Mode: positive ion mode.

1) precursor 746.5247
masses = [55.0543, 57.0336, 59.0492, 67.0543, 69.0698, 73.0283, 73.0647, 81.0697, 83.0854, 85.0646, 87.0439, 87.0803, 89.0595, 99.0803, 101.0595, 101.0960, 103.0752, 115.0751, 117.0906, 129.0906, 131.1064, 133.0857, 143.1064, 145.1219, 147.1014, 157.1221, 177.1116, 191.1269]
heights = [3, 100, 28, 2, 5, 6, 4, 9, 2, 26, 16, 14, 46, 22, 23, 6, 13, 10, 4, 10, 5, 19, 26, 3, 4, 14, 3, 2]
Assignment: Likely formula C36H72O14 ([M+NH4]+, ion C36H76NO14+). (p = 0.96). Retention time: 1100 s.
Peaks: 57.0336 C3H5O+ | 59.0492 C3H7O+ | 69.0698 C5H9+ | 73.0283 C3H5O2+ | 81.0697 C6H9+ | 85.0646 C5H9O+ | 87.0439 C4H7O2+ | 87.0803 C5H11O+ | 89.0595 C4H9O2+ | 99.0803 C6H11O+ | 101.0595 C5H9O2+ | 101.0960 C6H13O+ | 103.0752 C5H11O2+ | 115.0751 C6H11O2+ | 129.0906 C7H13O2+ | 131.1064 C7H15O2+ | 133.0857 C6H13O3+ | 143.1064 C8H15O2+ | 157.1221 C9H17O2+

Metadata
Instrument: Q Exactive HF
This injection: setting: river, Luxembourg monitoring; method: LC-HRMS Q Exactive HF, positive mode; material: river surface water; extract: solid-phase extraction (HLB disk), acetonitrile/water 10:90
Data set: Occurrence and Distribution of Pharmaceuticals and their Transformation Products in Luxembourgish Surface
